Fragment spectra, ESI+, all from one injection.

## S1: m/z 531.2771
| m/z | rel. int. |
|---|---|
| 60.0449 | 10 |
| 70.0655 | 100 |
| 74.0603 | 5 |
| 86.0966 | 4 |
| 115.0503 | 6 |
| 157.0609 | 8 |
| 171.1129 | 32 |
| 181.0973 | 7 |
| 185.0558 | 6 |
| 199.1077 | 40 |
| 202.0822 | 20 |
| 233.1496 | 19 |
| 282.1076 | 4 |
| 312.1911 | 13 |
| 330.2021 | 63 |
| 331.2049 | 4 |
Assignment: Likely formula C22H38N6O9 ([M+H]+, ion C22H39N6O9+). Eluted at 128 s.
Peak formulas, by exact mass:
  330.2021 = C15H28N3O5+
  312.1911 = C15H26N3O4+
  282.1076 = C12H16N3O5+
  233.1496 = C10H21N2O4+
  202.0822 = C7H12N3O4+
  199.1077 = C9H15N2O3+
  185.0558 = C7H9N2O4+
  181.0973 = C9H13N2O2+
  171.1129 = C8H15N2O2+
  157.0609 = C6H9N2O3+
  115.0503 = C4H7N2O2+
  86.0966 = C5H12N+
  74.0603 = C3H8NO+
  70.0655 = C4H8N+
  60.0449 = C2H6NO+

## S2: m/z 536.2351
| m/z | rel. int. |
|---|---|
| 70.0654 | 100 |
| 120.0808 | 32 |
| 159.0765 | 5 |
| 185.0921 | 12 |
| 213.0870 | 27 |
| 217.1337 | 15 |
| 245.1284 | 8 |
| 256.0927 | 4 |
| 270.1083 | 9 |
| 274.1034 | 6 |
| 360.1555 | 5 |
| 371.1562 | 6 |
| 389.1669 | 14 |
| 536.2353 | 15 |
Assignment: Likely formula C24H33N5O9 ([M+H]+, ion C24H34N5O9+). Eluted at 130 s.
Chance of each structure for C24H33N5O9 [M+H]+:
  CC(O)C(NC(=O)CNC(=O)C(CC(=O)O)NC(=O)C1CCCN1C(=O)C(N)Cc1ccccc1)C(=O)O (in silico), p=0.17
  none of these, p=0.83
Peak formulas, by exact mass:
  536.2353 = precursor
  389.1669 = C15H25N4O8+
  371.1562 = C15H23N4O7+
  360.1555 = C18H22N3O5+
  274.1034 = C10H16N3O6+
  270.1083 = C11H16N3O5+
  256.0927 = C10H14N3O5+
  245.1284 = C14H17N2O2+
  217.1337 = C13H17N2O+
  213.0870 = C9H13N2O4+
  185.0921 = C8H13N2O3+
  159.0765 = C6H11N2O3+
  120.0808 = C8H10N+
  70.0654 = C4H8N+

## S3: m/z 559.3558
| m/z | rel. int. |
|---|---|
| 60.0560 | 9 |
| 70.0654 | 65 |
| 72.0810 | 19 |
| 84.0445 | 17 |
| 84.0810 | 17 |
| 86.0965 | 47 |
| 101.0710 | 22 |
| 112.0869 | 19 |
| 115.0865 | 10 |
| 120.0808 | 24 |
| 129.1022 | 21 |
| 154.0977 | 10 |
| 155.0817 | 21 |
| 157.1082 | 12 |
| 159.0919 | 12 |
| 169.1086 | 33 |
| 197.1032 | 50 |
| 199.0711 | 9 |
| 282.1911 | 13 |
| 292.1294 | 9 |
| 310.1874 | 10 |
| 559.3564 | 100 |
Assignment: Likely formula C24H46N8O7 ([M+H]+, ion C24H47N8O7+). Eluted at 132 s.
Chance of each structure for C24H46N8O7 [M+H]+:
  CC(C)CC(NC(=O)CNC(=O)C(N)CCCNC(=N)N)C(=O)NC(CC(C)C)C(=O)NC(C(=O)O)C(C)O (in silico), p=0.06
  CCC(C)C(NC(=O)CNC(=O)C(N)CCCNC(=N)N)C(=O)NC(C(=O)NC(C(=O)O)C(C)O)C(C)CC (in silico), p=0.04
  none of these, p=0.90
Peak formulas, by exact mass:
  559.3564 = precursor
  310.1874 = C14H24N5O3+
  282.1911 = C12H28NO6+
  199.0711 = C8H11N2O4+
  197.1032 = C8H13N4O2+
  169.1086 = C7H13N4O+
  159.0919 = C10H11N2+
  157.1082 = C6H13N4O+
  155.0817 = C7H11N2O2+
  154.0977 = C7H12N3O+
  129.1022 = C6H13N2O+
  120.0808 = C8H10N+
  115.0865 = C5H11N2O+
  112.0869 = C5H10N3+
  101.0710 = C4H9N2O+
  86.0965 = C5H12N+
  84.0810 = C5H10N+
  84.0445 = C4H6NO+
  72.0810 = C4H10N+
  70.0654 = C4H8N+

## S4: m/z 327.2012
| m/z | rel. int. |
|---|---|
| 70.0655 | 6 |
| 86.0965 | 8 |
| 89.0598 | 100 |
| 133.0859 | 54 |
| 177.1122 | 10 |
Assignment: C14H30O8, seen as [M+H]+; assigned to heptaethylene glycol, OCCOCCOCCOCCOCCOCCOCCO. Likely class: Organooxygen compounds. Eluted at 137 s.
Chance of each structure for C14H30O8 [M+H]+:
  heptaethylene glycol, OCCOCCOCCOCCOCCOCCOCCO, p=0.92
  none of these, p=0.08
Peak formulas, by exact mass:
  177.1122 = C8H17O4+ (*CCOCCOCCOCCO)
  133.0859 = C6H13O3+ (*CCOCCOCCO)
  89.0598 = C4H9O2+ (*CCOCCO)

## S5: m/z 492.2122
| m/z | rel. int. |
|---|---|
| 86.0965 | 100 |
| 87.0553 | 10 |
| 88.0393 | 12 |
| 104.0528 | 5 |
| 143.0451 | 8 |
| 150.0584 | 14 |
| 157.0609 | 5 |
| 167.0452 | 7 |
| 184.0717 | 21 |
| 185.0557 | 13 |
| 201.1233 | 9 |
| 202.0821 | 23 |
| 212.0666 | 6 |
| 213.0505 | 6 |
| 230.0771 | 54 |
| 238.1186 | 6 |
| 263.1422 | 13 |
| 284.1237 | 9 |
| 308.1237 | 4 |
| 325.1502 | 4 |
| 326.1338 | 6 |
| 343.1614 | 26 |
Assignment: Likely formula C19H33N5O8S ([M+H]+, ion C19H34N5O8S+). Eluted at 137 s.
Chance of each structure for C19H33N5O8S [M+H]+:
  CSCCC(NC(=O)C(CC(C)C)NC(=O)C(CC(=O)O)NC(=O)C(N)CC(N)=O)C(=O)O (in silico), p=0.13
  CCC(C)C(NC(=O)C(CC(=O)O)NC(=O)C(N)CC(N)=O)C(=O)NC(CCSC)C(=O)O (in silico), p=0.07
  none of these, p=0.80
Peak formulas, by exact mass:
  343.1614 = C14H23N4O6+
  326.1338 = C14H20N3O6+
  325.1502 = C14H21N4O5+
  308.1237 = C14H18N3O5+
  284.1237 = C12H18N3O5+
  238.1186 = C11H16N3O3+
  230.0771 = C8H12N3O5+
  213.0505 = C8H9N2O5+
  212.0666 = C8H10N3O4+
  202.0821 = C7H12N3O4+
  201.1233 = C9H17N2O3+
  185.0557 = C7H9N2O4+
  184.0717 = C7H10N3O3+
  167.0452 = C7H7N2O3+
  157.0609 = C6H9N2O3+
  150.0584 = C5H12NO2S+
  143.0451 = C5H7N2O3+
  104.0528 = C4H10NS+
  88.0393 = C3H6NO2+
  87.0553 = C3H7N2O+
  86.0965 = C5H12N+

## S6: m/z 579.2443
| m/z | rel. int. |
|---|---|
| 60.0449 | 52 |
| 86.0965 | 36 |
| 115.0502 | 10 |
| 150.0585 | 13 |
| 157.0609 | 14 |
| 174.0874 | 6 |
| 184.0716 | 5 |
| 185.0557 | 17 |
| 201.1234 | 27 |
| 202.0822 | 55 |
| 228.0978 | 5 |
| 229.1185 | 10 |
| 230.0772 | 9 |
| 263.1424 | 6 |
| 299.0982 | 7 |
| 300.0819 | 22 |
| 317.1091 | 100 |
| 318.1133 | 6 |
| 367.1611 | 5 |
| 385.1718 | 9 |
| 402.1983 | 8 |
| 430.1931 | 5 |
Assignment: Likely formula C22H38N6O10S ([M+H]+, ion C22H39N6O10S+). Eluted at 140 s.
Peak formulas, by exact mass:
  430.1931 = C17H28N5O8+
  402.1983 = C16H28N5O7+
  385.1718 = C16H25N4O7+
  317.1091 = C11H17N4O7+
  300.0819 = C11H14N3O7+
  230.0772 = C8H12N3O5+
  229.1185 = C10H17N2O4+
  228.0978 = C9H14N3O4+
  202.0822 = C7H12N3O4+
  201.1234 = C9H17N2O3+
  185.0557 = C7H9N2O4+
  184.0716 = C7H10N3O3+
  174.0874 = C6H12N3O3+
  157.0609 = C6H9N2O3+
  150.0585 = C5H12NO2S+
  115.0502 = C4H7N2O2+
  86.0965 = C5H12N+
  60.0449 = C2H6NO+

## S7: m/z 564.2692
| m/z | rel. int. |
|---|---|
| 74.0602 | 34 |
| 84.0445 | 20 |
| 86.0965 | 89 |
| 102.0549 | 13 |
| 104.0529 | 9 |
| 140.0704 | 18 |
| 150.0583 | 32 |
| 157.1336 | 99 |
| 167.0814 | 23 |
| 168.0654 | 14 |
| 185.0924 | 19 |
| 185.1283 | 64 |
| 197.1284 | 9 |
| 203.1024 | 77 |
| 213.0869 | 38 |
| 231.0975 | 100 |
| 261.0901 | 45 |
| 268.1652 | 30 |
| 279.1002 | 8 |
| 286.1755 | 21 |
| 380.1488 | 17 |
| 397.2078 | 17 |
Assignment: Likely formula C23H41N5O9S ([M+H]+, ion C23H42N5O9S+). Likely class: Carboxylic acids and derivatives. Eluted at 150 s.
Peak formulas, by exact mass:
  397.2078 = C18H29N4O6+
  380.1488 = C14H26N3O7S+
  286.1755 = C13H24N3O4+
  268.1652 = C13H22N3O3+
  231.0975 = C9H15N2O5+
  213.0869 = C9H13N2O4+
  203.1024 = C8H15N2O4+
  197.1284 = C10H17N2O2+
  185.1283 = C9H17N2O2+
  185.0924 = C8H13N2O3+
  168.0654 = C8H10NO3+
  167.0814 = C8H11N2O2+
  157.1336 = C8H17N2O+
  150.0583 = C5H12NO2S+
  140.0704 = C7H10NO2+
  104.0529 = C4H10NS+
  102.0549 = C4H8NO2+
  86.0965 = C5H12N+
  84.0445 = C4H6NO+
  74.0602 = C3H8NO+

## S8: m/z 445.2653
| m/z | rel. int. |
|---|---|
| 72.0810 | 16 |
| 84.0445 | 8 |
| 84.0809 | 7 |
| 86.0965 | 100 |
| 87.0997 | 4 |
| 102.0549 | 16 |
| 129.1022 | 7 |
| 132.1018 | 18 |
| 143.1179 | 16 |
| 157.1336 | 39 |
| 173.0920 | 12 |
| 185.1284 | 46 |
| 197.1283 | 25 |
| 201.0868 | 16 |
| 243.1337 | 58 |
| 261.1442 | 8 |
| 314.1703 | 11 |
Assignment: Likely formula C20H36N4O7 ([M+H]+, ion C20H37N4O7+). Likely class: Polypeptides. Eluted at 161 s.
Peak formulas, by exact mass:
  314.1703 = C14H24N3O5+
  261.1442 = C11H21N2O5+
  243.1337 = C11H19N2O4+
  201.0868 = C8H13N2O4+
  197.1283 = C10H17N2O2+
  185.1284 = C9H17N2O2+
  173.0920 = C7H13N2O3+
  157.1336 = C8H17N2O+
  143.1179 = C7H15N2O+
  132.1018 = C6H14NO2+
  129.1022 = C6H13N2O+
  102.0549 = C4H8NO2+
  86.0965 = C5H12N+
  84.0809 = C5H10N+
  84.0445 = C4H6NO+
  72.0810 = C4H10N+

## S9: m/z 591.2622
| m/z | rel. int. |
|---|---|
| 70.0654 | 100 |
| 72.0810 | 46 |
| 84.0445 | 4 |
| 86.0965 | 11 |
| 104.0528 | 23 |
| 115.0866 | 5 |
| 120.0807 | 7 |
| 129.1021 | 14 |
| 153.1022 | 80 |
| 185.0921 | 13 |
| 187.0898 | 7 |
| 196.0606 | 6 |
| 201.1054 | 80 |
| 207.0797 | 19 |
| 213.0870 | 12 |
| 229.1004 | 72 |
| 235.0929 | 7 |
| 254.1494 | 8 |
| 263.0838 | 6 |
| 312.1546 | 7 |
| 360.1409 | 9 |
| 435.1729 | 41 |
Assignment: Likely formula C24H42N6O7S2 ([M+H]+, ion C24H43N6O7S2+). Likely class: Polypeptides. Eluted at 167 s.
Chance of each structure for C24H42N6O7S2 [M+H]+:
  CSCCC(NC(=O)C(CCSC)NC(=O)C1CCCN1C(=O)C(NC(=O)CN)C(C)C)C(=O)NCC(=O)O (in silico), p=0.18
  none of these, p=0.82
Peak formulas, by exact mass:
  435.1729 = C17H31N4O5S2+
  360.1409 = C15H26N3O3S2+
  312.1546 = C14H22N3O5+
  254.1494 = C12H20N3O3+
  213.0870 = C9H13N2O4+
  201.1054 = C9H17N2OS+
  196.0606 = C9H10NO4+
  187.0898 = C8H15N2OS+
  185.0921 = C8H13N2O3+
  153.1022 = C8H13N2O+
  129.1021 = C6H13N2O+
  120.0807 = C8H10N+
  115.0866 = C5H11N2O+
  104.0528 = C4H10NS+
  86.0965 = C5H12N+
  84.0445 = C4H6NO+
  72.0810 = C4H10N+
  70.0654 = C4H8N+

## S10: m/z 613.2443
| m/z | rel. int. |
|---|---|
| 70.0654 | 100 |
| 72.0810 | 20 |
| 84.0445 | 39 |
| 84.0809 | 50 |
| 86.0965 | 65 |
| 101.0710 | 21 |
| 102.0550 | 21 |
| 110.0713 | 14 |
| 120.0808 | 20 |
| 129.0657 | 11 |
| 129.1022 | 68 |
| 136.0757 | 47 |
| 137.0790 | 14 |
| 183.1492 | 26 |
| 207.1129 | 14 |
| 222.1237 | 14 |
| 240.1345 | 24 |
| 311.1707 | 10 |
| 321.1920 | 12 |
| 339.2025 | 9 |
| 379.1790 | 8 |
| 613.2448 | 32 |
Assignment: Likely formula C24H42N6O7S2 ([M+Na]+, ion C24H42N6NaO7S2+). Likely class: Polypeptides. Another ion of the same compound would help confirm this. Eluted at 167 s.
Peak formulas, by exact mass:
  613.2448 = precursor
  240.1345 = C11H18N3O3+
  222.1237 = C11H16N3O2+
  207.1129 = C11H15N2O2+
  183.1492 = C10H19N2O+
  136.0757 = C8H10NO+
  129.1022 = C6H13N2O+
  129.0657 = C5H9N2O2+
  120.0808 = C8H10N+
  110.0713 = C5H8N3+
  102.0550 = C4H8NO2+
  101.0710 = C4H9N2O+
  86.0965 = C5H12N+
  84.0809 = C5H10N+
  84.0445 = C4H6NO+
  72.0810 = C4H10N+
  70.0654 = C4H8N+

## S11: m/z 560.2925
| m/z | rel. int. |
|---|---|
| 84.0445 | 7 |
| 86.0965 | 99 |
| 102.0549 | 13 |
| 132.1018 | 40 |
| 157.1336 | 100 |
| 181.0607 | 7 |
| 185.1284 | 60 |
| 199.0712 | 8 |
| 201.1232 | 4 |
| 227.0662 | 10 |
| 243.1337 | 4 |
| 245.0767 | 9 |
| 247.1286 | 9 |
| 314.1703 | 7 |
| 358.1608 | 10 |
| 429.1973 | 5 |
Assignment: Likely formula C24H41N5O10 ([M+H]+, ion C24H42N5O10+). Eluted at 167 s.
Peak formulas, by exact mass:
  429.1973 = C18H29N4O8+
  358.1608 = C15H24N3O7+
  314.1703 = C14H24N3O5+
  247.1286 = C10H19N2O5+
  245.0767 = C9H13N2O6+
  243.1337 = C11H19N2O4+
  227.0662 = C9H11N2O5+
  201.1232 = C9H17N2O3+
  199.0712 = C8H11N2O4+
  185.1284 = C9H17N2O2+
  181.0607 = C8H9N2O3+
  157.1336 = C8H17N2O+
  132.1018 = C6H14NO2+
  102.0549 = C4H8NO2+
  86.0965 = C5H12N+
  84.0445 = C4H6NO+

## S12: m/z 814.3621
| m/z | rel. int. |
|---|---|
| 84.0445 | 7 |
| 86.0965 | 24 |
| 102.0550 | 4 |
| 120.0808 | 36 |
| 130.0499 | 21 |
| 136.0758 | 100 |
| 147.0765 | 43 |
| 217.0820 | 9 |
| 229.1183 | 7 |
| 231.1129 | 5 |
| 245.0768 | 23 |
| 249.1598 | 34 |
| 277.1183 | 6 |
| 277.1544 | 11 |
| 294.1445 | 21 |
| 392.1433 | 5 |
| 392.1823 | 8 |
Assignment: The ion is C38H52N7O13+. Eluted at 174 s.
Peak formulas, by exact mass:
  392.1433 = C30H18N+
  294.1445 = C14H20N3O4+
  277.1544 = C15H21N2O3+
  277.1183 = C14H17N2O4+
  249.1598 = C14H21N2O2+
  245.0768 = C9H13N2O6+
  231.1129 = C13H15N2O2+
  229.1183 = C10H17N2O4+
  217.0820 = C8H13N2O5+
  147.0765 = C5H11N2O3+
  136.0758 = C8H10NO+
  130.0499 = C5H8NO3+
  120.0808 = C8H10N+
  102.0550 = C4H8NO2+
  86.0965 = C5H12N+
  84.0445 = C4H6NO+

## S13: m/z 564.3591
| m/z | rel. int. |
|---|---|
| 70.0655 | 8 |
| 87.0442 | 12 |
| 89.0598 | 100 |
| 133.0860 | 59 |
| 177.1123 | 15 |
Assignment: The ion is C24H54NO13+. Eluted at 178 s.
Peak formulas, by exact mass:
  177.1123 = C8H17O4+
  133.0860 = C6H13O3+
  89.0598 = C4H9O2+
  87.0442 = C4H7O2+

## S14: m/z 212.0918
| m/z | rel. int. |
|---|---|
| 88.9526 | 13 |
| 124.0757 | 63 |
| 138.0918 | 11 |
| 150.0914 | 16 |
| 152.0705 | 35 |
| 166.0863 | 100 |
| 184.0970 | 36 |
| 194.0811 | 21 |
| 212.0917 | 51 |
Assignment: Likely formula C10H13NO4 ([M+H]+, ion C10H14NO4+). Eluted at 179 s.
Peak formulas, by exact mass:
  212.0917 = precursor
  194.0811 = C10H12NO3+ (loss of H2O)
  184.0970 = C9H14NO3+ (loss of CO)
  166.0863 = C9H12NO2+ (loss of CH2O2)
  152.0705 = C8H10NO2+ (loss of C2H4O2)
  150.0914 = C9H12NO+ (loss of CH2O3)
  138.0918 = C8H12NO+ (loss of C2H2O3)
  124.0757 = C7H10NO+ (loss of C3H4O3)

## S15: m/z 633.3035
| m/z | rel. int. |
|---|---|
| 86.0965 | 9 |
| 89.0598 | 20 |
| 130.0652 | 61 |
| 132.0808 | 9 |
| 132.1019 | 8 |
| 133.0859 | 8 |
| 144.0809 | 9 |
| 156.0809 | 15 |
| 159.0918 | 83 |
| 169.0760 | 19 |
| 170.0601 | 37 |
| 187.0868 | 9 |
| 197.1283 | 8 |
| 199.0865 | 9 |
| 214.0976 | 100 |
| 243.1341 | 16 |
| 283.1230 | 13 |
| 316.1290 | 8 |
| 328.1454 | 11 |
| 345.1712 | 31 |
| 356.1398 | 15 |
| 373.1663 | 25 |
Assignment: Likely formula C33H40N6O7 ([M+H]+, ion C33H41N6O7+). Eluted at 232 s.
Chance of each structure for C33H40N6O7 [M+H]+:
  CC(C)CC(NC(=O)C(CCC(=O)O)NC(=O)C(Cc1c[nH]c2ccccc12)NC(=O)C(N)Cc1c[nH]c2ccccc12)C(=O)O (in silico), p=0.06
  CCC(C)C(NC(=O)C(CCC(=O)O)NC(=O)C(Cc1c[nH]c2ccccc12)NC(=O)C(N)Cc1c[nH]c2ccccc12)C(=O)O (in silico), p=0.05
  none of these, p=0.89
Peak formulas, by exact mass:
  373.1663 = C22H21N4O2+
  356.1398 = C22H18N3O2+
  328.1454 = C21H18N3O+
  316.1290 = C16H18N3O4+
  283.1230 = C20H15N2+
  243.1341 = C11H19N2O4+
  214.0976 = C12H12N3O+
  199.0865 = C12H11N2O+
  197.1283 = C10H17N2O2+
  187.0868 = C11H11N2O+
  170.0601 = C11H8NO+
  169.0760 = C11H9N2+
  159.0918 = C10H11N2+
  156.0809 = C11H10N+
  144.0809 = C10H10N+
  132.1019 = C6H14NO2+
  132.0808 = C9H10N+
  130.0652 = C9H8N+
  86.0965 = C5H12N+

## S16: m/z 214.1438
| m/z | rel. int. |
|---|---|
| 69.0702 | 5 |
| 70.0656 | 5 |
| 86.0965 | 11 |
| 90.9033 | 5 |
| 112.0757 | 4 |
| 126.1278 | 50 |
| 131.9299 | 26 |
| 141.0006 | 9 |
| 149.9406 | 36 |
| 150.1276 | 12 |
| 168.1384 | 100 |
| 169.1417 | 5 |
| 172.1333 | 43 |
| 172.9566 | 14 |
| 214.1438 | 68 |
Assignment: Likely formula C11H19NO3 ([M+H]+, ion C11H20NO3+). Eluted at 237 s.
Chance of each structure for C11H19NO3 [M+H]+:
  4-methyl-2-[[(Z)-4-oxopent-2-en-2-yl]amino]pentanoic acid, CC(=O)C=C(C)NC(CC(C)C)C(=O)O, p=0.30
  none of these, p=0.70
Peak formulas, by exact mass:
  214.1438 = precursor
  172.1333 = C9H18NO2+ (loss of C2H2O)
  168.1384 = C10H18NO+ (loss of CH2O2)
  150.1276 = C10H16N+ (loss of CH2O2 + H2O)
  126.1278 = C8H16N+ (loss of C3H4O3)
  112.0757 = C6H10NO+
  86.0965 = C5H12N+
  70.0656 = C4H8N+
  69.0702 = C5H9+

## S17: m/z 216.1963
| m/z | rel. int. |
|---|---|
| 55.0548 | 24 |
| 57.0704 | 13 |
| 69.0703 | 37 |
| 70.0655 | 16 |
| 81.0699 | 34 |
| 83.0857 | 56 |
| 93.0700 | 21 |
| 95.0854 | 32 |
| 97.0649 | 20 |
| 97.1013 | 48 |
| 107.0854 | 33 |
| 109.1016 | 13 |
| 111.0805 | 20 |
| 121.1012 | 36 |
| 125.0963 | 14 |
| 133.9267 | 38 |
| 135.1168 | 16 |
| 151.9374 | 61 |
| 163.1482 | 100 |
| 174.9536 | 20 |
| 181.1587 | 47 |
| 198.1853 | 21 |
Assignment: The ion is C12H26NO2+. Eluted at 241 s.
Peak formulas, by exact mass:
  198.1853 = C12H24NO+ (loss of H2O)
  181.1587 = C12H21O+ (loss of H2O + NH3)
  163.1482 = C12H19+ (loss of 2 H2O + NH3)
  135.1168 = C10H15+ (loss of C2H11NO2)
  121.1012 = C9H13+ (loss of C3H13NO2)
  111.0805 = C7H11O+
  109.1016 = C8H13+
  107.0854 = C8H11+
  97.1013 = C7H13+
  97.0649 = C6H9O+
  95.0854 = C7H11+
  93.0700 = C7H9+
  83.0857 = C6H11+
  81.0699 = C6H9+
  69.0703 = C5H9+
  57.0704 = C4H9+
  55.0548 = C4H7+

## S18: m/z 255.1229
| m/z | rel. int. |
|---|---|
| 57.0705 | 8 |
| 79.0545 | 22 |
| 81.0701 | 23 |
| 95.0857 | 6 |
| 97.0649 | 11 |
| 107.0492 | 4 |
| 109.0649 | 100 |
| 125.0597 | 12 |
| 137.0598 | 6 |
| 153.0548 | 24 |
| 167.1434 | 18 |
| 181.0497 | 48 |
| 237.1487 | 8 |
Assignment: The ion is C13H19O5+. Eluted at 246 s.
Peak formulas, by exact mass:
  181.0497 = C9H9O4+ (loss of C4H10O)
  167.1434 = C11H19O+ (loss of C2O4)
  153.0548 = C8H9O3+
  137.0598 = C8H9O2+
  125.0597 = C7H9O2+
  109.0649 = C7H9O+
  107.0492 = C7H7O+
  97.0649 = C6H9O+
  95.0857 = C7H11+
  81.0701 = C6H9+
  79.0545 = C6H7+
  57.0705 = C4H9+

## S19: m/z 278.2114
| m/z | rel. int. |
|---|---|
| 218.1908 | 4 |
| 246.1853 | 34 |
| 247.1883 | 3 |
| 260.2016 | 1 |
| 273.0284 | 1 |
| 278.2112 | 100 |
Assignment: Likely formula C17H27NO2 ([M+H]+, ion C17H28NO2+). Eluted at 247 s.
Peak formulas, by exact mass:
  278.2112 = precursor
  260.2016 = C17H26NO+ (loss of H2O)
  246.1853 = C16H24NO+ (loss of CH4O)
  218.1908 = C15H24N+ (loss of C2H4O2)

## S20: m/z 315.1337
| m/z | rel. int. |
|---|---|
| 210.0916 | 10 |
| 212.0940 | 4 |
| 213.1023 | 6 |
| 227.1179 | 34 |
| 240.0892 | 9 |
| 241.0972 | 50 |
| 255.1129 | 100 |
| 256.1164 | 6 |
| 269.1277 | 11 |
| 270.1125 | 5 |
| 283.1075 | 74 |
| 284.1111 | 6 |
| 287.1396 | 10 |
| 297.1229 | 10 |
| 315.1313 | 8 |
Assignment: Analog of Eslicarbazepine acetate (CC(=O)OC1Cc2ccccc2N(C(N)=O)c2ccccc21); mass difference +18.0106, +H2O. Ion formula C17H19N2O4+. The scaffold is a hypothesis. Eluted at 251 s.
Peak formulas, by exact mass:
  315.1313 = precursor
  297.1229 = C17H17N2O3+ (loss of H2O)
  287.1396 = C16H19N2O3+ (loss of CO)
  283.1075 = C16H15N2O3+ (loss of CH4O)
  269.1277 = C16H17N2O2+ (loss of CH2O2)
  255.1129 = C15H15N2O2+ (loss of C2H4O2)
  241.0972 = C14H13N2O2+ (loss of C3H6O2)
  227.1179 = C14H15N2O+ (loss of C3H4O3)
  213.1023 = C13H13N2O+
  210.0916 = C14H12NO+

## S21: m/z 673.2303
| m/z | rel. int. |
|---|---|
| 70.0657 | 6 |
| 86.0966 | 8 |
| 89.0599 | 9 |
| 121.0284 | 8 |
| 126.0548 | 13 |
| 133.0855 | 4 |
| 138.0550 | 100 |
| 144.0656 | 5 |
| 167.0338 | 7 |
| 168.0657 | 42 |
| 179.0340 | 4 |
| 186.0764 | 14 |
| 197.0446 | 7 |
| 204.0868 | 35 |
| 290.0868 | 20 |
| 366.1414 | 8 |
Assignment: Level 3: related to the [M+H-H2O]+ ion of 6'-SLN, CC(=O)NC1C(O)OC(CO)C(OC2OC(COC3(C(=O)O)CC(O)C(NC(C)=O)C(C(O)C(O)CO)O3)C(O)C(O)C2O)C1O, with +O (+15.9949 Da). That gives C25H41N2O19+. Probably an extra oxygen (hydroxylated or oxidized form); the site is not known. Eluted at 259 s.
Peak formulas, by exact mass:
  290.0868 = C11H16NO8+
  204.0868 = C8H14NO5+
  197.0446 = C9H9O5+
  186.0764 = C8H12NO4+
  179.0340 = C9H7O4+
  168.0657 = C8H10NO3+
  167.0338 = C8H7O4+
  144.0656 = C6H10NO3+
  138.0550 = C7H8NO2+
  126.0548 = C6H8NO2+
  121.0284 = C7H5O2+

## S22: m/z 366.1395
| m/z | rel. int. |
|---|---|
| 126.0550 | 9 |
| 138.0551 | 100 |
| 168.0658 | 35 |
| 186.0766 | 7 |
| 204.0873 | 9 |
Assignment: [M+H-H2O]+, C14H25NO11, CC(=O)NC1C(O)OC(CO)C(OC2OC(CO)C(O)C(O)C2O)C1O, Gal.beta.1-4GlcNAc [level 2] Alternative with the same formula: Glycan Lacto-N-biose (CC(=O)NC1C(O)OC(CO)C(O)C1OC1OC(CO)C(O)C(O)C1O). Eluted at 260 s.
Peak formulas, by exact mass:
  204.0873 = C8H14NO5+
  186.0766 = C8H12NO4+
  168.0658 = C8H10NO3+
  138.0551 = C7H8NO2+
  126.0550 = C6H8NO2+

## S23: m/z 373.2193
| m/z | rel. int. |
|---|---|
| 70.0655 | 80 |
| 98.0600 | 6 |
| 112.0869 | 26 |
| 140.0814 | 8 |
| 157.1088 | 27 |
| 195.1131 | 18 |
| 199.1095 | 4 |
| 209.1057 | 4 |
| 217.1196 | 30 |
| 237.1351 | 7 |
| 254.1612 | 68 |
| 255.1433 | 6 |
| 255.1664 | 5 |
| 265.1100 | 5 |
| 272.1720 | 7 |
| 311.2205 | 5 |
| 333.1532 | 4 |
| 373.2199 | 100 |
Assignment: Likely formula C15H28N6O5 ([M+H]+, ion C15H29N6O5+). Eluted at 283 s.
Chance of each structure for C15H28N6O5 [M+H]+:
  Arg-Pro-Thr, CC(O)C(NC(=O)C1CCCN1C(=O)C(N)CCCN=C(N)N)C(=O)O, p=0.49
  none of these, p=0.51
Peak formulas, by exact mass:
  373.2199 = precursor
  272.1720 = C11H22N5O3+
  254.1612 = C11H20N5O2+
  237.1351 = C11H17N4O2+
  195.1131 = C10H15N2O2+
  157.1088 = C6H13N4O+
  140.0814 = C6H10N3O+
  112.0869 = C5H10N3+
  98.0600 = C5H8NO+
  70.0655 = C4H8N+

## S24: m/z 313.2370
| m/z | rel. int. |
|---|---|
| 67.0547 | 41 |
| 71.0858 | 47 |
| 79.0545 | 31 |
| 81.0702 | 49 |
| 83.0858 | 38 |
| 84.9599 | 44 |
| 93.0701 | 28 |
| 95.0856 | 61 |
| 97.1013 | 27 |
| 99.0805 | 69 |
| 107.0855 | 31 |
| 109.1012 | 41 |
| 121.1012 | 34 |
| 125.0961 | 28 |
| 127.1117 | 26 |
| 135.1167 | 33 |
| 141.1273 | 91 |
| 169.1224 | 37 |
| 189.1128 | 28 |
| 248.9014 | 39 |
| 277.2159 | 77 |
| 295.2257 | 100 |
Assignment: Best ion formula, uncertain: C18H33O4+. Eluted at 288 s.
Chance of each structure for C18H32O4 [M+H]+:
  CCCCCC(=O)CCCC(=O)CCCCCCCC(=O)O (in silico), p=0.09
  none of these, p=0.91
Peak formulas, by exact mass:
  295.2257 = C18H31O3+ (loss of H2O)
  277.2159 = C18H29O2+ (loss of 2 H2O)
  189.1128 = C9H17O4+
  169.1224 = C10H17O2+
  141.1273 = C9H17O+
  135.1167 = C10H15+
  127.1117 = C8H15O+
  125.0961 = C8H13O+
  121.1012 = C9H13+
  109.1012 = C8H13+
  107.0855 = C8H11+
  99.0805 = C6H11O+
  97.1013 = C7H13+
  95.0856 = C7H11+
  93.0701 = C7H9+
  83.0858 = C6H11+
  81.0702 = C6H9+
  79.0545 = C6H7+
  71.0858 = C5H11+
  67.0547 = C5H7+

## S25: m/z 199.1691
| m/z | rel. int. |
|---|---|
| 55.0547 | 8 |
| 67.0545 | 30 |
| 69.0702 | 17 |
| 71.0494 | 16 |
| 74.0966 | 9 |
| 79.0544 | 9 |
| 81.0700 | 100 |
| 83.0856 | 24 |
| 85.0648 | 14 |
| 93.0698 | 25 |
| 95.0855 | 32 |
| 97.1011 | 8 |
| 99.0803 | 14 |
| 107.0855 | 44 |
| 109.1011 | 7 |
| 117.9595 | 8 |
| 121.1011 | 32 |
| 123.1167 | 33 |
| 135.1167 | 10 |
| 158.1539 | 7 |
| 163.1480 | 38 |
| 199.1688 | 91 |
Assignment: The ion is C12H23O2+. Eluted at 293 s.
Peak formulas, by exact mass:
  199.1688 = precursor
  163.1480 = C12H19+ (loss of 2 H2O)
  135.1167 = C10H15+ (loss of C2H8O2)
  123.1167 = C9H15+ (loss of C3H8O2)
  121.1011 = C9H13+ (loss of C3H10O2)
  109.1011 = C8H13+ (loss of C4H10O2)
  107.0855 = C8H11+ (loss of C4H12O2)
  99.0803 = C6H11O+
  97.1011 = C7H13+
  95.0855 = C7H11+
  93.0698 = C7H9+
  85.0648 = C5H9O+
  83.0856 = C6H11+
  81.0700 = C6H9+
  79.0544 = C6H7+
  71.0494 = C4H7O+
  69.0702 = C5H9+
  67.0545 = C5H7+
  55.0547 = C4H7+

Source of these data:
Organism: Mus musculus
MS platform: Q Exactive
Preparation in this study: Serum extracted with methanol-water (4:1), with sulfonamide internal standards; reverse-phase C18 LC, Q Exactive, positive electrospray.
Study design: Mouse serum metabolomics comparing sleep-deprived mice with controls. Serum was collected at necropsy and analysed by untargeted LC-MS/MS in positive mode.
This injection: method: C18 reverse phase, positive mode, Q Exactive; treatment: control (no sleep deprivation); material: serum; health: healthy; strain: C57BL/6N; extract: methanol-water (4:1)
Study: ONR Primary - plasma
Keywords: sleep, GNPS, plasma, metabolomics
